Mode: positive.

{"title": "F1", "z": "1+", "precursorMz": 585.2872, "mass": [70.065, 71.069, 72.081, 84.044, 84.081, 86.060, 86.096, 102.055, 110.071, 116.071, 127.087, 129.102, 143.082, 155.082, 171.077, 183.150, 197.092, 211.144, 225.087, 240.170, 268.166, 286.176, 340.184, 343.197, 351.166], "i": [100.0, 5.9, 11.3, 8.1, 18.2, 24.4, 31.3, 5.8, 8.1, 9.2, 47.5, 18.5, 6.4, 34.6, 10.1, 11.8, 5.2, 5.4, 10.2, 10.4, 5.8, 4.7, 4.3, 7.6, 4.3], "label": ["C4H8N+", "", "C4H10N+", "C4H6NO+", "C5H10N+", "C4H8NO+", "C5H12N+", "C4H8NO2+", "C5H8N3+", "C5H10NO2+", "C6H11N2O+", "C6H13N2O+", "C6H11N2O2+", "C7H11N2O2+", "C7H11N2O3+", "C10H19N2O+", "C9H13N2O3+", "C11H19N2O2+", "C10H13N2O4+", "C12H22N3O2+", "C13H22N3O3+", "C13H24N3O4+", "", "", ""]}
-> Ion C25H41N6O10+, likely [M+H]+ of C25H40N6O10; structure open. Likely class: Polypeptides. It comes off at 2.1 min.

{"title": "F2", "z": "1+", "precursorMz": 371.1927, "mass": [70.065, 72.081, 84.044, 84.081, 85.048, 86.096, 116.071, 129.066, 129.102, 130.069, 132.102, 167.082, 195.077, 197.129, 212.103, 223.071, 240.098, 241.101, 243.134], "i": [10.2, 7.3, 100.0, 8.6, 5.1, 62.7, 4.6, 93.7, 12.2, 5.4, 36.0, 4.3, 14.6, 13.5, 24.0, 8.8, 48.5, 6.2, 14.4], "label": ["C4H8N+", "C4H10N+", "C4H6NO+", "C5H10N+", "", "C5H12N+", "C5H10NO2+", "C5H9N2O2+", "C6H13N2O+", "", "C6H14NO2+", "C8H11N2O2+", "C9H11N2O3+", "C10H17N2O2+", "C9H14N3O3+", "C10H11N2O4+", "C10H14N3O4+", "", "C11H19N2O4+"]}
-> Ion C16H27N4O6+, likely [M+H]+ of C16H26N4O6; structure open. It comes off at 2.3 min.
Chance of each structure for C16H26N4O6 [M+H]+: CC(C)CC(NC(=O)C(CCC(N)=O)NC(=O)C1CCC(=O)N1)C(=O)O (in silico): 0.09; CCC(C)C(NC(=O)C(CCC(N)=O)NC(=O)C1CCC(=O)N1)C(=O)O (in silico): 0.03; something else: 0.88

{"title": "F3", "z": "1+", "precursorMz": 490.2296, "mass": [70.065, 72.081, 84.081, 86.060, 86.096, 110.071, 116.071, 120.081, 127.087, 128.090, 129.102, 143.082, 155.082, 171.076, 245.186, 336.156], "i": [81.9, 11.2, 11.1, 18.9, 33.9, 4.9, 7.4, 7.0, 100.0, 6.0, 15.5, 5.9, 39.5, 10.0, 7.8, 7.5], "label": ["C4H8N+", "C4H10N+", "C5H10N+", "C4H8NO+", "C5H12N+", "C5H8N3+", "C5H10NO2+", "C8H10N+", "C6H11N2O+", "", "C6H13N2O+", "C6H11N2O2+", "C7H11N2O2+", "C7H11N2O3+", "C12H25N2O3+", "C16H22N3O5+"]}
-> Ion C23H32N5O7+, likely [M+H]+ of C23H31N5O7; structure open. Likely class: Polypeptides. It comes off at 2.3 min.
Chance of each structure for C23H31N5O7 [M+H]+: NCC(=O)N1CCCC1C(=O)N1CC(O)CC1C(=O)NCC(=O)NC(Cc1ccccc1)C(=O)O (in silico): 0.21; something else: 0.79

{"title": "F4", "z": "1+", "precursorMz": 197.1290, "mass": [69.070, 70.065, 72.081, 84.044, 86.096, 87.100, 96.044, 129.066, 141.066, 181.076, 197.129], "i": [5.9, 8.5, 8.5, 96.0, 100.0, 5.0, 4.1, 14.7, 5.1, 13.9, 20.8], "label": ["C5H9+", "C4H8N+", "C4H10N+", "C4H6NO+", "C5H12N+", "", "C5H6NO+", "C5H9N2O2+", "C6H9N2O2+", "", "precursor"]}
-> Ion formula C10H17N2O2+; adduct and structure open. Likely class: Carboxylic acids and derivatives. May be an in-source fragment. It comes off at 2.3 min.

{"title": "F5", "z": "1+", "precursorMz": 261.1237, "mass": [70.065, 86.060, 86.096, 114.055, 116.071, 120.081, 121.084, 170.069, 261.123], "i": [5.1, 25.4, 14.9, 14.9, 22.7, 100.0, 6.6, 5.2, 45.4], "label": ["", "", "", "C5H8NO2+", "", "C8H10N+", "", "", "precursor"]}
-> Tentative: cyclo(Phe-4-Hyp) (C14H16N2O3, [M+H]+), O=C1NC(Cc2ccccc2)C(=O)N2CC(O)CC12, or a close isomer. Could also be cyclo(-L-Phe-D-6-Hyp) (O=C1C(Cc2ccccc2)NC(=O)C2(O)CCCN12). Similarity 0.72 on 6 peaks. It comes off at 2.4 min.

{"title": "F6", "z": "1+", "precursorMz": 224.0742, "mass": [69.070, 76.022, 84.081, 86.096, 86.990, 91.890, 113.964, 120.081, 121.084, 129.102, 132.011, 132.081, 135.026, 136.030, 141.959, 150.091, 155.975, 156.983, 168.102, 174.993, 177.957, 178.069, 197.129, 200.973, 224.074], "i": [8.0, 7.2, 30.3, 46.8, 4.1, 8.7, 10.6, 48.1, 6.2, 10.5, 4.4, 4.9, 100.0, 10.8, 8.0, 7.1, 13.0, 5.3, 5.8, 4.2, 10.2, 6.0, 5.4, 10.3, 19.7], "label": ["C5H9+", "C2H6NS+", "C5H10N+", "", "C3H3OS+", "", "C3NO2S+", "C8H10N+", "", "", "C4H6NO2S+", "C9H10N+", "C8H7S+", "", "", "C9H12NO+", "", "", "", "", "", "C10H12NS+", "", "", "precursor"]}
-> Ion C11H14NO2S+, likely [M+H]+ of C11H13NO2S; structure open. Likely class: Carboxylic acids and derivatives. It comes off at 2.4 min.
Chance of each structure for C11H13NO2S [M+H]+: 2-(4-methylphenyl)-1,3-thiazolidine-4-carboxylic acid, Cc1ccc(C2NC(C(=O)O)CS2)cc1: 0.21; 2-benzyl-1,3-thiazolidine-4-carboxylic acid, O=C(O)C1CSC(Cc2ccccc2)N1: 0.14; something else: 0.65

{"title": "F7", "z": "1+", "precursorMz": 285.1231, "mass": [70.065, 72.081, 84.081, 86.060, 86.096, 87.100, 110.071, 114.055, 115.059, 116.071, 129.103, 130.065, 132.102, 143.118, 144.081, 145.084, 170.060, 171.064, 172.076, 174.087, 188.070, 197.129, 198.059, 225.160, 227.139, 257.128, 260.198, 285.123], "i": [100.0, 18.8, 25.2, 6.2, 71.3, 4.6, 10.5, 97.6, 5.7, 42.7, 14.9, 35.3, 7.0, 7.5, 42.1, 10.5, 72.0, 12.9, 14.2, 12.3, 4.5, 4.5, 6.0, 9.3, 8.3, 4.8, 4.7, 33.8], "label": ["C4H8N+", "C4H10N+", "C5H10N+", "C4H8NO+", "", "", "", "C5H8NO2+", "", "C5H10NO2+", "", "C9H8N+", "", "", "C10H10N+", "", "C11H8NO+", "", "C11H10NO+", "", "", "", "", "", "", "C15H17N2O2+", "", "precursor"]}
-> Ion formula C16H17N2O3+; adduct and structure open. It comes off at 2.4 min.

{"title": "F8", "z": "1+", "precursorMz": 415.2549, "mass": [70.065, 72.081, 84.081, 86.060, 86.096, 114.055, 116.071, 120.081, 129.102, 132.102, 142.050, 143.032, 143.082, 143.118, 171.076, 172.080, 182.079, 189.087, 189.124, 196.095, 199.144, 227.139, 284.161, 295.163, 296.166, 302.171, 303.174, 415.255], "i": [18.6, 16.6, 6.5, 92.2, 90.7, 5.5, 5.2, 9.5, 7.9, 13.4, 4.5, 4.5, 23.3, 12.4, 46.3, 4.4, 4.6, 5.4, 14.2, 6.1, 17.7, 16.1, 6.8, 39.0, 6.5, 100.0, 13.7, 25.8], "label": ["C4H8N+", "C4H10N+", "C5H10N+", "C4H8NO+", "C5H12N+", "C5H8NO2+", "C5H10NO2+", "C8H10N+", "C6H13N2O+", "C6H14NO2+", "C6H8NO3+", "", "C6H11N2O2+", "C7H15N2O+", "C7H11N2O3+", "", "", "C7H13N2O4+", "C8H17N2O3+", "", "C10H19N2O2+", "C11H19N2O3+", "C13H22N3O4+", "", "", "C13H24N3O5+", "", "precursor"]}
-> Ion C19H35N4O6+, likely [M+H]+ of C19H34N4O6; structure open. Likely class: Carboxylic acids and derivatives. It comes off at 2.6 min.

{"title": "F9", "z": "1+", "precursorMz": 492.2447, "mass": [68.050, 70.029, 70.065, 72.081, 74.060, 84.044, 84.081, 86.060, 86.096, 87.063, 110.071, 116.071, 120.081, 129.102, 136.076, 143.082, 155.082, 166.086, 171.076, 223.108, 270.109, 336.155, 337.159], "i": [7.5, 4.1, 78.7, 26.0, 6.1, 4.7, 20.8, 100.0, 51.3, 5.3, 10.1, 16.2, 19.6, 30.1, 8.1, 42.8, 5.2, 10.5, 54.5, 11.2, 5.7, 85.8, 12.7], "label": ["C4H6N+", "C3H4NO+", "C4H8N+", "C4H10N+", "C3H8NO+", "C4H6NO+", "C5H10N+", "C4H8NO+", "C5H12N+", "", "C5H8N3+", "C5H10NO2+", "C8H10N+", "C6H13N2O+", "C8H10NO+", "C6H11N2O2+", "C7H11N2O2+", "C9H12NO2+", "C7H11N2O3+", "C11H15N2O3+", "C11H16N3O5+", "C16H22N3O5+", ""]}
-> Ion C23H34N5O7+, likely [M+H]+ of C23H33N5O7; structure open. Likely class: Carboxylic acids and derivatives. It comes off at 2.6 min.
Chance of each structure for C23H33N5O7 [M+H]+: CC(C)C(NC(=O)CN)C(=O)N1CC(O)CC1C(=O)NCC(=O)NC(Cc1ccccc1)C(=O)O (in silico): 0.19; something else: 0.81

{"title": "F10", "z": "1+", "precursorMz": 263.1422, "mass": [56.050, 61.011, 70.065, 72.081, 74.060, 86.096, 104.053, 116.071, 120.081, 132.012, 132.081, 132.102, 166.086, 167.082, 174.037, 215.085, 215.139, 263.141], "i": [51.2, 9.6, 26.1, 45.7, 5.3, 12.2, 100.0, 8.9, 17.4, 18.1, 13.5, 7.2, 6.5, 9.8, 4.1, 8.5, 7.5, 7.4], "label": ["C3H6N+", "C2H5S+", "C4H8N+", "", "C3H8NO+", "C5H12N+", "C4H10NS+", "C5H10NO2+", "C8H10N+", "", "", "C6H14NO2+", "", "", "", "", "C10H19N2O3+", "precursor"]}
-> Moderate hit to Met-Leu, CSCCC(N)C(=O)NC(CC(C)C)C(=O)O; C11H22N2O3S as [M+H]+. The formula is firmer than the structure. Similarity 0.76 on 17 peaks. It comes off at 2.6 min.

{"title": "F11", "z": "1+", "precursorMz": 396.1566, "mass": [60.998, 70.065, 72.081, 73.977, 75.914, 76.874, 84.081, 86.096, 91.890, 105.910, 110.071, 116.071, 120.081, 129.102, 136.076, 157.133, 172.040, 186.047, 198.934, 219.110, 247.105, 249.084, 265.116, 289.767, 371.986, 396.155], "i": [5.3, 75.5, 28.9, 5.9, 6.1, 5.6, 31.0, 100.0, 7.6, 6.5, 14.2, 11.4, 44.9, 19.8, 18.7, 13.5, 13.2, 7.1, 7.3, 7.9, 7.6, 13.5, 13.1, 8.1, 7.0, 40.4], "label": ["", "C4H8N+", "C4H10N+", "", "", "", "C5H10N+", "C5H12N+", "", "", "C5H8N3+", "C5H10NO2+", "C8H10N+", "C6H13N2O+", "C8H10NO+", "C8H17N2O+", "", "", "", "C10H16N2NaO2+", "C11H16N2NaO3+", "C10H14N2NaO4+", "C11H18N2NaO4+", "", "", "precursor"]}
-> Ion formula C16H27N3NaO5S+; adduct and structure open. This ion alone may not settle the call. It comes off at 2.7 min.

{"title": "F12", "z": "1+", "precursorMz": 470.2613, "mass": [70.065, 72.081, 83.060, 84.044, 84.081, 86.096, 101.071, 110.071, 116.071, 120.081, 129.066, 129.102, 130.050, 132.102, 183.113, 184.117, 197.128, 211.108, 242.150, 243.134, 260.161, 339.166], "i": [31.0, 23.2, 4.6, 38.8, 11.2, 100.0, 67.2, 4.6, 10.7, 6.8, 8.0, 15.5, 4.1, 15.1, 48.6, 4.4, 15.9, 15.3, 18.8, 21.0, 4.5, 15.4], "label": ["C4H8N+", "C4H10N+", "C4H7N2+", "C4H6NO+", "C5H10N+", "C5H12N+", "C4H9N2O+", "C5H8N3+", "C5H10NO2+", "C8H10N+", "C5H9N2O2+", "C6H13N2O+", "C5H8NO3+", "C6H14NO2+", "C9H15N2O2+", "", "C10H17N2O2+", "C10H15N2O3+", "C11H20N3O3+", "C11H19N2O4+", "C11H22N3O4+", "C15H23N4O5+"]}
-> Ion C21H36N5O7+, likely [M+H]+ of C21H35N5O7; structure open. Likely class: Polypeptides. It comes off at 2.8 min.

{"title": "F13", "z": "1+", "precursorMz": 621.3242, "mass": [70.065, 72.081, 84.081, 86.096, 87.100, 110.071, 116.071, 120.081, 121.084, 129.102, 136.076, 143.118, 188.144, 189.124, 199.181, 258.144, 263.103, 286.140, 320.124, 387.202, 405.214], "i": [20.3, 8.6, 4.1, 100.0, 4.8, 5.9, 4.7, 74.5, 7.2, 5.0, 4.4, 11.7, 12.6, 6.2, 4.5, 7.0, 6.7, 14.6, 7.5, 5.5, 15.9], "label": ["C4H8N+", "C4H10N+", "C5H10N+", "C5H12N+", "", "C5H8N3+", "C5H10NO2+", "C8H10N+", "", "C6H13N2O+", "C8H10NO+", "C7H15N2O+", "C13H18N+", "C8H17N2O3+", "C11H23N2O+", "C11H20N3O4+", "", "C12H20N3O5+", "C15H18N3O5+", "", "C20H29N4O5+"]}
-> Ion C29H45N6O9+, likely [M+H]+ of C29H44N6O9; structure open. It comes off at 2.9 min.

{"title": "F14", "z": "1+", "precursorMz": 344.2545, "mass": [70.065, 72.081, 84.081, 86.096, 87.100, 114.092, 123.887, 129.102, 132.102, 144.815, 164.077, 185.165, 199.181, 213.160, 314.247, 317.062, 330.298], "i": [5.6, 24.1, 6.4, 100.0, 5.0, 7.4, 4.8, 8.6, 4.7, 4.3, 4.1, 32.9, 18.3, 6.7, 4.3, 4.1, 4.3], "label": ["C4H8N+", "C4H10N+", "C5H10N+", "C5H12N+", "", "C6H12NO+", "", "C6H13N2O+", "C6H14NO2+", "", "", "C10H21N2O+", "C11H23N2O+", "C11H21N2O2+", "", "", ""]}
-> Ion C17H34N3O4+, likely [M+H]+ of C17H33N3O4; structure open. Likely class: Polypeptides. It comes off at 3.0 min.

{"title": "F15", "z": "1+", "precursorMz": 378.2000, "mass": [70.065, 72.081, 86.096, 120.081, 121.084, 128.107, 129.102, 152.032, 154.084, 185.165, 219.110, 247.105, 248.109, 265.116, 266.119, 378.200], "i": [3.2, 3.5, 8.4, 6.9, 2.4, 5.6, 1.9, 5.5, 24.7, 2.4, 11.9, 17.4, 3.7, 45.5, 5.7, 100.0], "label": ["C4H8N+", "C4H10N+", "C5H12N+", "C8H10N+", "", "C7H14NO+", "C6H13N2O+", "C5H7NNaO3+", "C6H13NNaO2+", "C10H21N2O+", "C10H16N2NaO2+", "C11H16N2NaO3+", "", "C11H18N2NaO4+", "", "precursor"]}
-> Ion C17H29N3NaO5+, likely [M+Na]+ of C17H29N3O5; structure open. It comes off at 3.0 min.
Chance of each structure for C17H29N3O5 [M+Na]+: CC(C)CC(NC(=O)C(CC(C)C)NC(=O)C1CCC(=O)N1)C(=O)O (in silico): 0.05; CCC(C)C(NC(=O)C1CCC(=O)N1)C(=O)NC(CC(C)C)C(=O)O (in silico): 0.04; CCC(C)C(NC(=O)C(NC(=O)C1CCC(=O)N1)C(C)CC)C(=O)O (in silico): 0.03; CCC(C)C(NC(=O)C(CC(C)C)NC(=O)C1CCC(=O)N1)C(=O)O (in silico): 0.03; something else: 0.85

{"title": "F16", "z": "1+", "precursorMz": 339.1010, "mass": [70.065, 86.096, 91.889, 100.021, 104.053, 120.081, 142.127, 146.027, 147.031, 163.086, 171.043, 197.129, 211.055, 293.096, 294.125], "i": [5.8, 37.1, 7.2, 14.2, 9.8, 27.5, 4.5, 100.0, 7.0, 7.9, 5.3, 4.7, 4.6, 6.2, 4.4], "label": ["C4H8N+", "C5H12N+", "", "C4H6NS+", "C4H10NS+", "C8H10N+", "", "C5H8NO2S+", "", "C9H11N2O+", "", "", "C9H11N2O2S+", "C14H17N2O3S+", ""]}
-> Ion C15H19N2O5S+, likely [M+H]+ of C15H18N2O5S; structure open. Likely class: Carboxylic acids and derivatives. It comes off at 3.0 min.
Chance of each structure for C15H18N2O5S [M+H]+: CC1(C(=O)NC(Cc2ccccc2)C(=O)O)NC(C(=O)O)CS1 (in silico): 0.19; O=C(O)C(Cc1ccccc1)NC(=O)C1CSCC(C(=O)O)N1 (in silico): 0.03; something else: 0.78

{"title": "F17", "z": "1+", "precursorMz": 268.1439, "mass": [54.929, 57.965, 78.881, 80.948, 85.092, 134.019, 136.062, 144.081, 170.097, 170.864, 171.092, 183.092, 237.206, 251.118, 252.121, 268.144], "i": [5.4, 5.6, 6.6, 9.0, 6.4, 21.7, 42.0, 25.1, 8.3, 8.9, 7.2, 7.8, 8.6, 100.0, 14.2, 79.3], "label": ["", "", "", "", "", "", "", "C10H10N+", "C12H12N+", "", "C11H11N2+", "C12H11N2+", "", "C16H15N2O+", "", "precursor"]}
-> Ion formula C16H18N3O+; adduct and structure open. It comes off at 3.7 min.

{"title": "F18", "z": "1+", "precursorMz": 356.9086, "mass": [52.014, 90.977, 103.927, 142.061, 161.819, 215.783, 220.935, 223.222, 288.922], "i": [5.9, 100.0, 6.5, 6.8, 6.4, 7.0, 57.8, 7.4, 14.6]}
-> No confident match or formula. It comes off at 4.0 min.

{"title": "F19", "z": "1+", "precursorMz": 391.2839, "mass": [57.070, 71.086, 81.070, 93.070, 95.085, 105.070, 107.086, 119.086, 121.101, 131.086, 133.101, 135.117, 145.101, 147.117, 149.023, 159.117, 161.132, 185.132, 199.149, 213.164, 227.179, 241.195, 245.154, 319.242, 337.252, 355.263, 356.266, 373.273], "i": [6.5, 8.4, 7.6, 5.9, 8.7, 8.8, 11.1, 8.9, 5.6, 6.5, 9.2, 6.3, 11.0, 9.3, 56.4, 13.4, 9.4, 5.6, 8.7, 24.5, 7.5, 5.7, 7.4, 6.6, 9.6, 100.0, 33.4, 7.0], "label": ["C4H9+", "C5H11+", "C6H9+", "C7H9+", "C7H11+", "C8H9+", "C8H11+", "C9H11+", "C9H13+", "C10H11+", "C10H13+", "C10H15+", "C11H13+", "C11H15+", "C8H5O3+", "C12H15+", "C12H17+", "C14H17+", "C15H19+", "C16H21+", "C17H23+", "C18H25+", "C16H21O2+", "C24H31+", "C24H33O+", "C24H35O2+", "", "C24H37O3+"]}
-> Ion formula C24H39O4+; adduct and structure open. Likely class: Steroids and steroid derivatives. It comes off at 4.3 min.
Chance of each structure for C24H38O4 [M+H]+: CC(CCC(=O)O)C1CCC2C3CC(=O)C4CC(O)CCC4(C)C3CCC12C: 0.11; 3beta-Hydroxy-11-oxo-5beta-cholan-24-oic Acid, CC(CCC(=O)O)C1CCC2C3CCC4CC(O)CCC4(C)C3C(=O)CC12C: 0.06; 3beta,7beta-Dihydroxychol-5-en-24-oic Acid, CC(CCC(=O)O)C1CCC2C3C(O)C=C4CC(O)CCC4(C)C3CCC12C: 0.06; 3alpha,12beta-Dihydroxy-5beta-chol-9(11)-en-24-oic Acid, CC(CCC(=O)O)C1CCC2C3CCC4CC(O)CCC4(C)C3=CC(O)C12C: 0.05; CC(CCC(=O)O)C1CCC2C3C4OC4C4CC(O)CCC4(C)C3CCC12C: 0.03; something else: 0.69

{"title": "F20", "z": "1+", "precursorMz": 355.2626, "mass": [81.070, 93.070, 95.086, 101.060, 105.070, 107.086, 109.101, 119.086, 121.101, 131.086, 133.101, 135.117, 145.101, 147.117, 157.101, 159.117, 161.132, 173.133, 185.133, 199.149, 213.164, 227.143, 227.179, 241.195, 245.154, 319.242, 337.252, 355.263], "i": [13.1, 8.8, 12.5, 5.4, 12.0, 15.0, 7.7, 13.9, 7.4, 8.1, 11.6, 6.2, 17.2, 15.0, 5.8, 15.7, 9.8, 5.8, 8.1, 10.8, 17.7, 6.7, 8.4, 6.1, 8.4, 5.9, 5.6, 100.0], "label": ["C6H9+", "C7H9+", "C7H11+", "C5H9O2+", "C8H9+", "C8H11+", "C8H13+", "C9H11+", "C9H13+", "C10H11+", "C10H13+", "C10H15+", "C11H13+", "C11H15+", "C12H13+", "C12H15+", "C12H17+", "C13H17+", "C14H17+", "C15H19+", "C16H21+", "C16H19O+", "C17H23+", "C18H25+", "C16H21O2+", "C24H31+", "C24H33O+", "precursor"]}
-> Ion formula C24H35O2+; adduct and structure open. Likely class: Steroids and steroid derivatives. May be an in-source fragment. It comes off at 4.3 min.

{"title": "F21", "z": "1+", "precursorMz": 286.2737, "mass": [55.055, 56.050, 57.070, 60.045, 67.055, 69.070, 70.065, 71.086, 81.070, 83.086, 85.101, 86.060, 95.086, 97.101, 109.101, 123.117, 226.253, 238.253, 240.268, 241.272, 250.253, 256.263, 257.267, 268.263, 269.267, 286.274], "i": [1.8, 6.2, 5.7, 13.4, 2.6, 4.7, 1.8, 4.4, 6.1, 4.6, 2.3, 2.7, 7.2, 2.5, 3.9, 1.8, 1.9, 1.6, 9.5, 2.1, 3.6, 38.0, 6.8, 26.4, 5.3, 100.0], "label": ["C4H7+", "C3H6N+", "C4H9+", "C2H6NO+", "C5H7+", "C5H9+", "C4H8N+", "C5H11+", "C6H9+", "C6H11+", "C6H13+", "C4H8NO+", "C7H11+", "C7H13+", "C8H13+", "C9H15+", "C15H32N+", "C16H32N+", "C16H34N+", "", "C17H32N+", "C16H34NO+", "", "C17H34NO+", "", "precursor"]}
-> Ion formula C17H36NO2+; adduct and structure open. It comes off at 4.8 min.

{"title": "F22", "z": "1+", "precursorMz": 802.6177, "mass": [81.070, 135.117, 161.132, 195.139, 215.179, 221.154, 243.211, 321.258, 339.268, 357.279, 358.282], "i": [4.1, 7.3, 4.6, 5.2, 7.5, 5.4, 4.2, 4.5, 11.4, 100.0, 25.6], "label": ["C6H9+", "C10H15+", "C12H17+", "C12H19O2+", "C16H23+", "C14H21O2+", "C18H27+", "C24H33+", "C24H35O+", "C24H37O2+", ""]}
-> Ion formula C48H84NO8+; adduct and structure open. This ion alone may not settle the call. It comes off at 4.9 min.

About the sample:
Source: Bacteroides massiliensis
Instrument: Q Exactive
Preparation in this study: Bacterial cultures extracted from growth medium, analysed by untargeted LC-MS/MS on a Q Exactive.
Sample: material: bacterial culture; treatment: bile acids added; time: 72 h; strain: G000312445 | Phocaeicola massiliensis B84634 = Timone 84634 = DSM 17679 = JCM 13223
Study: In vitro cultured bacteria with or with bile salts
